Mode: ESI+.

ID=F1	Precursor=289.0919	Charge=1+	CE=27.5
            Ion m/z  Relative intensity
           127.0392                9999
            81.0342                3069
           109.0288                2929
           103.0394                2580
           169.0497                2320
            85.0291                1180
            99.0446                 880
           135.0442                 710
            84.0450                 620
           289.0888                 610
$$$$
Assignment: The ion is C12H17O8+.
Assigned peaks: 169.0497 C8H9O4+ (loss of C4H8O4) | 135.0442 C8H7O2+ (loss of C4H10O6) | 127.0392 C6H7O3+ (loss of C6H10O5) | 109.0288 C6H5O2+ (loss of C6H12O6) | 103.0394 C4H7O3+ (loss of C8H10O5) | 99.0446 C5H7O2+ (loss of C7H10O6) | 85.0291 C4H5O2+ | 81.0342 C5H5O+

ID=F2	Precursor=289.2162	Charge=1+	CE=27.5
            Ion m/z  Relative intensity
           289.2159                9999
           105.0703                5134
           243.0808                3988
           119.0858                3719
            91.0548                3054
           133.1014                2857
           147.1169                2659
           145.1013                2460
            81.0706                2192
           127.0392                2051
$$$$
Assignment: The ion is C19H29O2+.
Assigned peaks: 289.2159 C19H29O2+ precursor | 147.1169 C11H15+ (loss of C8H14O2) | 145.1013 C11H13+ (loss of C8H16O2) | 133.1014 C10H13+ (loss of C9H16O2) | 119.0858 C9H11+ (loss of C10H18O2) | 105.0703 C8H9+ (loss of C11H20O2) | 91.0548 C7H7+ (loss of C12H22O2) | 81.0706 C6H9+

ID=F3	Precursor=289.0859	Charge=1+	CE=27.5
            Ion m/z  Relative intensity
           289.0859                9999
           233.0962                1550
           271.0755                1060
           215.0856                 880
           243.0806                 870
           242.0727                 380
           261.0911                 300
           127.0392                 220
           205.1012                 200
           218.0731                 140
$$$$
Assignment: The ion is C19H13O3+.
Assigned peaks: 289.0859 C19H13O3+ precursor | 271.0755 C19H11O2+ (loss of H2O) | 261.0911 C18H13O2+ (loss of CO) | 243.0806 C18H11O+ (loss of CH2O2) | 242.0727 C18H10O+• | 233.0962 C17H13O+ (loss of C2O2) | 215.0856 C17H11+ (loss of C2H2O3) | 205.1012 C16H13+ (loss of C3O3)

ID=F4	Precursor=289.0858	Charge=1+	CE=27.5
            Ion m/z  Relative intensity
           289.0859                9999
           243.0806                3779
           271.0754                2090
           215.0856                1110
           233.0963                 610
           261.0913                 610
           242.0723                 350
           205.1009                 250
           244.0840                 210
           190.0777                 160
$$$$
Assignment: The ion is C19H13O3+.
Assigned peaks: 289.0859 C19H13O3+ precursor | 271.0754 C19H11O2+ (loss of H2O) | 261.0913 C18H13O2+ (loss of CO) | 243.0806 C18H11O+ (loss of CH2O2) | 233.0963 C17H13O+ (loss of C2O2) | 215.0856 C17H11+ (loss of C2H2O3) | 205.1009 C16H13+ (loss of C3O3)

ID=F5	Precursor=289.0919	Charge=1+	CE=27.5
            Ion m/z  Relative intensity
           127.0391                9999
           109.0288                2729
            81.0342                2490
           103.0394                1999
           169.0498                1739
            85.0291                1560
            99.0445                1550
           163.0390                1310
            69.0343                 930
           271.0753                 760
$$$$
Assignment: The ion is C12H17O8+.
Assigned peaks: 169.0498 C8H9O4+ (loss of C4H8O4) | 163.0390 C9H7O3+ (loss of C3H10O5) | 127.0391 C6H7O3+ (loss of C6H10O5) | 109.0288 C6H5O2+ (loss of C6H12O6) | 103.0394 C4H7O3+ (loss of C8H10O5) | 99.0445 C5H7O2+ (loss of C7H10O6) | 85.0291 C4H5O2+ | 81.0342 C5H5O+ | 69.0343 C4H5O+

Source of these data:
Organism listed for the study: Musa balbisiana
MS platform: Q Exactive
Project: Reference metabolome of Musa balbisiana, several tissues, redundant spectra removed
